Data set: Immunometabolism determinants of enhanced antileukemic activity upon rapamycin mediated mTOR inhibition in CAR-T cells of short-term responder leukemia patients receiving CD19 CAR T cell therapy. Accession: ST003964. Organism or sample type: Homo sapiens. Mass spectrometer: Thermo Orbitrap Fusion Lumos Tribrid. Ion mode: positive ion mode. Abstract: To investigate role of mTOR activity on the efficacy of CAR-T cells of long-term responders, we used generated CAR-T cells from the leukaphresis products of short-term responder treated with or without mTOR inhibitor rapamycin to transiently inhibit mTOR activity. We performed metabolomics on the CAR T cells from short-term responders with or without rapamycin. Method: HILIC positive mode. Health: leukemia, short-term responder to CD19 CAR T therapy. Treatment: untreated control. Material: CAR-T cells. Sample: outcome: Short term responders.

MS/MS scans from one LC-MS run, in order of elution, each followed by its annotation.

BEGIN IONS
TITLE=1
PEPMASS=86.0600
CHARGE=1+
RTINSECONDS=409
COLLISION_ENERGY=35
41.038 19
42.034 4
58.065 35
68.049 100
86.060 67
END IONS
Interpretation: Main product ions: 68.049 C4H6N+, 58.065 C3H8N+, 41.038 C3H5+. C4H8NO+; most likely C4H7NO as [M+H]+. No structure assigned.

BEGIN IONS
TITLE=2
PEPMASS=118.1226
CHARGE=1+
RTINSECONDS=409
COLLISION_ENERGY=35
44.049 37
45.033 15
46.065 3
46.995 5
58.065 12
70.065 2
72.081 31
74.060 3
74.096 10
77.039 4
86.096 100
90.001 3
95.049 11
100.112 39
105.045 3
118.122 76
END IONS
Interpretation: Fragments: 100.112 C6H14N+, 86.096 C5H12N+, 72.081 C4H10N+, 44.049 C2H6N+. The ion is C6H16NO+.
Structure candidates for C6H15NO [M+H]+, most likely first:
- N,N-diethylethanamine oxide, CC[N+]([O-])(CC)CC: 0.10
- not listed: 0.90

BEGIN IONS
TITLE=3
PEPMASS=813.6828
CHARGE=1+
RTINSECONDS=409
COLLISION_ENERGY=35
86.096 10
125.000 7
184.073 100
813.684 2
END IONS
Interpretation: Fragment formulas: 184.073 C5H15NO4P+, 125.000 C2H6O4P+, 86.096 C5H12N+. [M+H]+ of SM 42:2;O2, C47H93N2O6P (rule-based lipid annotation).

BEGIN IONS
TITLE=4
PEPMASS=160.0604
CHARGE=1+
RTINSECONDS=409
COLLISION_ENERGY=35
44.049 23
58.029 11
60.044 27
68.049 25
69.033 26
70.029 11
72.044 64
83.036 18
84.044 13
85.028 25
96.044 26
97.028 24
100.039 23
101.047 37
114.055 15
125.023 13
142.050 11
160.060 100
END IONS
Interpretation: Peaks explained: 96.044 C5H6NO+, 72.044 C3H6NO+, 69.033 C4H5O+, 60.044 C2H6NO+. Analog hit: 2-amino-3,4,5,6-tetrahydroxyhexanal | NC(C=O)C(O)C(O)C(O)CO | [M+H-H2O]+ | delta -2.0157 | -H2. (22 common, 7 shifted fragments) That gives C6H10NO4+. Treat the relationship as a lead only.

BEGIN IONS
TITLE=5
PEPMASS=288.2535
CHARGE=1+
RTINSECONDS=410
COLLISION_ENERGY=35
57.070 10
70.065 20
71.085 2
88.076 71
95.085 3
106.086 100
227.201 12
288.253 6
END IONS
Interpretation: Peaks explained: 106.086 C4H12NO2+, 88.076 C4H10NO+, 70.065 C4H8N+. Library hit: Lauryl diethanolamide; C16H33NO3; [M+H]+; CCCCCCCCCCCC(=O)N(CCO)CCO. Branching and double-bond position are not determined by this spectrum. Class: Lipids and lipid-like molecules > Fatty Acyls.

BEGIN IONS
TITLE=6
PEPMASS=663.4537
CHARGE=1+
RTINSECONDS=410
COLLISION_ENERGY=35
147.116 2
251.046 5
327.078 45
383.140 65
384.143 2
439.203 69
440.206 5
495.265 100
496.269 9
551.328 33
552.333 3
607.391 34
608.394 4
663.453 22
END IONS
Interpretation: Neutral losses: C4H8 (butene) to 607.391. Putatively Tris(2,4-di-tert-butylphenyl)phosphate (C42H63O4P, [M+H]+): CC(C)(C)c1ccc(OP(=O)(Oc2ccc(C(C)(C)C)cc2C(C)(C)C)Oc2ccc(C(C)(C)C)cc2C(C)(C)C)c(C(C)(C)C)c1

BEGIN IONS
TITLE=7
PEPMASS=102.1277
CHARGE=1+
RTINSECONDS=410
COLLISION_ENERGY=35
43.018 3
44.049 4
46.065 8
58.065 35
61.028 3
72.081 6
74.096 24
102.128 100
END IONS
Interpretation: Fragments: 74.096 C4H12N+, 58.065 C3H8N+. The ion is C6H16N+. Likely class: Organonitrogen compounds.

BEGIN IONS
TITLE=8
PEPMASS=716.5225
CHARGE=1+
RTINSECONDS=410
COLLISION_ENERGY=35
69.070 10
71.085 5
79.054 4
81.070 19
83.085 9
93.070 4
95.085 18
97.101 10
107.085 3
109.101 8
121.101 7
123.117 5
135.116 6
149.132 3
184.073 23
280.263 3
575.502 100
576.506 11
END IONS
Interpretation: Peaks explained: 575.502 C37H67O4+, 184.073 C5H15NO4P+, 95.085 C7H11+, 81.070 C6H9+. The ion is C39H75NO8P+. Likely class: Glycerophospholipids.

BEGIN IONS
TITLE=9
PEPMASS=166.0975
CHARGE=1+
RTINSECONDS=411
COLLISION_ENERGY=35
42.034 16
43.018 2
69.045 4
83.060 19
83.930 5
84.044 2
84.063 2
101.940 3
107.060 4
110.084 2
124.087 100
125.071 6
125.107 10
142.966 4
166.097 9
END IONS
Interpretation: Assigned ions: 125.071 C6H9N2O+, 124.087 C6H10N3+, 83.060 C4H7N2+, 42.034 C2H4N+. C8H12N3O+; most likely C8H11N3O as [M+H]+. No structure assigned.

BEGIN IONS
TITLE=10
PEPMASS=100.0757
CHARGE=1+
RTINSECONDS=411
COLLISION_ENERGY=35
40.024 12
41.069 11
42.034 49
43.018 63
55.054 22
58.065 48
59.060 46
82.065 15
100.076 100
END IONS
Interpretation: Fragment formulas: 43.018 C2H3O+, 42.034 C2H4N+. The ion is C5H10NO+. Likely class: Organooxygen compounds.

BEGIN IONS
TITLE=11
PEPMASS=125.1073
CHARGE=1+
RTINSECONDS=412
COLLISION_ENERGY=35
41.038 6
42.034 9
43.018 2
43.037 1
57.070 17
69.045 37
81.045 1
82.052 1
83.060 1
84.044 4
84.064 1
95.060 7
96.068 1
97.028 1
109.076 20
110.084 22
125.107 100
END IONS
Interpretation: Peaks explained: 109.076 C6H9N2+, 95.060 C5H7N2+, 69.045 C3H5N2+, 57.070 C4H9+, 42.034 C2H4N+, 41.038 C3H5+. The ion is C7H13N2+. Likely class: Azoles.

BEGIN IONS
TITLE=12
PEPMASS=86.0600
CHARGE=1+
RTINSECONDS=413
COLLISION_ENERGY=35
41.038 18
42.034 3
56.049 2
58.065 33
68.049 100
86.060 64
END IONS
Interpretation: Fragment formulas: 68.049 C4H6N+, 58.065 C3H8N+, 41.038 C3H5+. The ion is C4H8NO+.

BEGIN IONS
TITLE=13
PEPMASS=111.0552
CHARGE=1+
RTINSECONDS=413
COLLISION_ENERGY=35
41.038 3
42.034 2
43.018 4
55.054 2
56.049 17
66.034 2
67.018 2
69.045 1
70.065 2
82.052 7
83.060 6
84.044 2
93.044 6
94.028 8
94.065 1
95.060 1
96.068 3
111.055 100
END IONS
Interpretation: Fragment formulas: 94.028 C5H4NO+, 83.060 C4H7N2+, 56.049 C3H6N+. The ion is C5H7N2O+. May be an in-source fragment.

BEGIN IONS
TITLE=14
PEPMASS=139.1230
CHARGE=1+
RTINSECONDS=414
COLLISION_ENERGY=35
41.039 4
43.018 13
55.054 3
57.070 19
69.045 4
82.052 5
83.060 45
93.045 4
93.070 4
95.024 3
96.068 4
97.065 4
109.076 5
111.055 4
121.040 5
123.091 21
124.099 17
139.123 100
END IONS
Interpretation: Peaks explained: 123.091 C7H11N2+, 109.076 C6H9N2+, 93.070 C7H9+, 83.060 C4H7N2+, 57.070 C4H9+, 41.039 C3H5+. The ion is C8H15N2+.
Structure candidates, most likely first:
- 5-tert-butyl-2-methyl-1H-imidazole, Cc1ncc(C(C)(C)C)[nH]1 as [M+H]+: 0.05
- C4mim, CCCCn1cc[n+](C)c1 as [M]+: 0.04
- 2-tert-butyl-1,4-dihydropyrazine, CC(C)(C)C1=CNC=CN1 as [M+H]+: 0.03
- not listed: 0.88

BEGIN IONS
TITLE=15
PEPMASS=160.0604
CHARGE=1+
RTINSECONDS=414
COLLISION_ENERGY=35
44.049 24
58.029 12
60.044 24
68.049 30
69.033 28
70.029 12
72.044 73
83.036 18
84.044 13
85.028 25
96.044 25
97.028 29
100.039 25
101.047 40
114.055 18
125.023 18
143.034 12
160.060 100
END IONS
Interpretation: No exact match. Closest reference: 2-amino-3,4,5,6-tetrahydroxyhexanal, NC(C=O)C(O)C(O)C(O)CO ([M+H-H2O]+ 162.0761), shifted by -2.0157 (-H2). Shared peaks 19, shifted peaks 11. Ion formula C6H10NO4+. The scaffold is a hypothesis.

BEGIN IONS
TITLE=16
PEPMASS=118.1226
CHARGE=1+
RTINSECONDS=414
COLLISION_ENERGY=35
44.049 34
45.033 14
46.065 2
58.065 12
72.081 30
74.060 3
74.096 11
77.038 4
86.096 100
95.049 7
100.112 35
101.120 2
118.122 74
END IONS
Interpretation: Fragment formulas: 100.112 C6H14N+, 86.096 C5H12N+, 72.081 C4H10N+, 58.065 C3H8N+, 45.033 C2H5O+, 44.049 C2H6N+. The ion is C6H16NO+.
Structure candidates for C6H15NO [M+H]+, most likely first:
- N,N-diethylethanamine oxide, CC[N+]([O-])(CC)CC: 0.10
- not listed: 0.90

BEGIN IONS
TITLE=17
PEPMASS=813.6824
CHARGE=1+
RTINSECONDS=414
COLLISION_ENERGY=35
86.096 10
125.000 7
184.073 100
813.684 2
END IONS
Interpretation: Fragments: 184.073 C5H15NO4P+, 125.000 C2H6O4P+, 86.096 C5H12N+. Fragments are those of a sphingomyelin. Mass fits SM 42:2;O2, C47H93N2O6P, as [M+H]+.

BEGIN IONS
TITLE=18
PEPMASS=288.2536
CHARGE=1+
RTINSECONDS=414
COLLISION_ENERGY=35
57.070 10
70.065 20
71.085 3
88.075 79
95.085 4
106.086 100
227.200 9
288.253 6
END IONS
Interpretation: Main product ions: 106.086 C4H12NO2+, 88.075 C4H10NO+, 70.065 C4H8N+, 57.070 C4H9+. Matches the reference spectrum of Lauryl diethanolamide. Formula C16H33NO3, ion [M+H]+, structure CCCCCCCCCCCC(=O)N(CCO)CCO. The spectrum does not place double bonds or branches.

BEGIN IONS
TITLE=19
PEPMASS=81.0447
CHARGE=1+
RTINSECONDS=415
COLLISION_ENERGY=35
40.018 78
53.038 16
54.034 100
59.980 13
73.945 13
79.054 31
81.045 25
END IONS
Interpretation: Assigned ions: 54.034 C3H4N+, 40.018 C2H2N+. The ion is C4H5N2+.

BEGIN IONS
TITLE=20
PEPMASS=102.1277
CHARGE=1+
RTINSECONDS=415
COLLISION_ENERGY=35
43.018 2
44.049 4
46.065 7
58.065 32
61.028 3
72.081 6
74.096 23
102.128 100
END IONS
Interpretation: Main product ions: 74.096 C4H12N+, 58.065 C3H8N+, 46.065 C2H8N+. The ion is C6H16N+. Likely class: Organonitrogen compounds.

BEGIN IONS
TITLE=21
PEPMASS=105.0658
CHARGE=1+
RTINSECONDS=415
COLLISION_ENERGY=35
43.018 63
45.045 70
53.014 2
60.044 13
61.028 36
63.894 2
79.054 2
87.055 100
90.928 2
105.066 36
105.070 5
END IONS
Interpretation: Fragment formulas: 87.055 C3H7N2O+, 43.018 C2H3O+. C3H9N2O2+; most likely C3H8N2O2 as [M+H]+. No structure assigned.
Structure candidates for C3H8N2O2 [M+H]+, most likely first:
- 3-hydrazinylpropanoic acid, NNCCC(=O)O: 0.07
- CN=NC(C)(O)O (in silico): 0.07
- not listed: 0.86

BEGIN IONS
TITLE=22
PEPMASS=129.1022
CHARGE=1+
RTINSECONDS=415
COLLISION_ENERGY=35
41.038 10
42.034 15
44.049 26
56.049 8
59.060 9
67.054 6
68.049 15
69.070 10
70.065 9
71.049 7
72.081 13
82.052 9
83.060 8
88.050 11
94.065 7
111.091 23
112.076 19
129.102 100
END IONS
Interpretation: Assigned ions: 112.076 C6H10NO+, 111.091 C6H11N2+, 72.081 C4H10N+, 68.049 C4H6N+, 44.049 C2H6N+, 42.034 C2H4N+. C6H13N2O+; most likely C6H12N2O as [M+H]+. No structure assigned.

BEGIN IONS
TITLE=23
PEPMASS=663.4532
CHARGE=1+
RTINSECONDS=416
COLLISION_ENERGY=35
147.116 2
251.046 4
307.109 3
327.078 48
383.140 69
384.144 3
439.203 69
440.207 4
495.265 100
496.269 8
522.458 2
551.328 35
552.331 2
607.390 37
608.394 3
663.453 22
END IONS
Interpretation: Peaks explained: 495.265 C30H40O4P+, 439.203 C26H32O4P+, 383.140 C22H24O4P+, 327.078 C18H16O4P+. Level 3: C42H63O4P | [M+H]+ | Tris(2,4-di-tert-butylphenyl)phosphate or isomer | CC(C)(C)c1ccc(OP(=O)(Oc2ccc(C(C)(C)C)cc2C(C)(C)C)Oc2ccc(C(C)(C)C)cc2C(C)(C)C)c(C(C)(C)C)c1

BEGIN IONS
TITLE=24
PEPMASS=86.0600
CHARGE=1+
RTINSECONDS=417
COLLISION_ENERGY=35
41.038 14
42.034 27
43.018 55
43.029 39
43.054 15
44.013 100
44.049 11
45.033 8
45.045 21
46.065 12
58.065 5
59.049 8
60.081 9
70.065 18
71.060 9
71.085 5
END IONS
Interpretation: Assigned ions: 44.013 CH2NO+, 43.018 C2H3O+. The ion is C4H8NO+.

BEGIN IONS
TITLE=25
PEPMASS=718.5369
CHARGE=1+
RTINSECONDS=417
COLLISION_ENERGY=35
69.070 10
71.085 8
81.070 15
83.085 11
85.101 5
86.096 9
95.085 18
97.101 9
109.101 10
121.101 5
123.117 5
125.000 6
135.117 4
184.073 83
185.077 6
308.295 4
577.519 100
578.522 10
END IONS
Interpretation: Main product ions: 577.519 C37H69O4+, 184.073 C5H15NO4P+, 95.085 C7H11+. The ion is C39H77NO8P+. Likely class: Glycerophospholipids.

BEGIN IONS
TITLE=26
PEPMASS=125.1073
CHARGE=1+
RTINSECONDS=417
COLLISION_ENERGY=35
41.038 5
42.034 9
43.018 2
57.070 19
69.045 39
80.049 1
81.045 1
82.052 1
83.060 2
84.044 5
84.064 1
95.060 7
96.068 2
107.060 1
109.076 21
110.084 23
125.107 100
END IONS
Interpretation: Assigned ions: 109.076 C6H9N2+, 95.060 C5H7N2+, 69.045 C3H5N2+, 57.070 C4H9+, 42.034 C2H4N+, 41.038 C3H5+. The ion is C7H13N2+. Likely class: Azoles.

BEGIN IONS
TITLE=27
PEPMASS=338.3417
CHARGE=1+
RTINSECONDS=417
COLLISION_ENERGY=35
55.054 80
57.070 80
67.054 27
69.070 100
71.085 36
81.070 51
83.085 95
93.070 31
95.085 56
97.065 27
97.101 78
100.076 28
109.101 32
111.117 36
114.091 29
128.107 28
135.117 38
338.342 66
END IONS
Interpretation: Main product ions: 83.085 C6H11+, 69.070 C5H9+, 57.070 C4H9+, 55.054 C4H7+. C22H44NO+; most likely C22H43NO as [M+H]+. No structure assigned. Likely class: Fatty Acyls.

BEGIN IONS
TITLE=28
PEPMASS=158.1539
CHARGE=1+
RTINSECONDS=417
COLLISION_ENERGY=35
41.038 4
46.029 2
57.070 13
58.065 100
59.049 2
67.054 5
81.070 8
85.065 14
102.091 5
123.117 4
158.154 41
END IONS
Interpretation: Main product ions: 85.065 C5H9O+, 58.065 C3H8N+. The ion is C9H20NO+.

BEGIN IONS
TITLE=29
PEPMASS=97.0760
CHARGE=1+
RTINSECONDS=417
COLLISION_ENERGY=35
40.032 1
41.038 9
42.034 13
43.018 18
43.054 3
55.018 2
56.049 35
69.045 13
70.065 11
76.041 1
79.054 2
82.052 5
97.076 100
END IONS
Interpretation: Fragment formulas: 70.065 C4H8N+, 69.045 C3H5N2+, 56.049 C3H6N+, 42.034 C2H4N+. The ion is C5H9N2+.
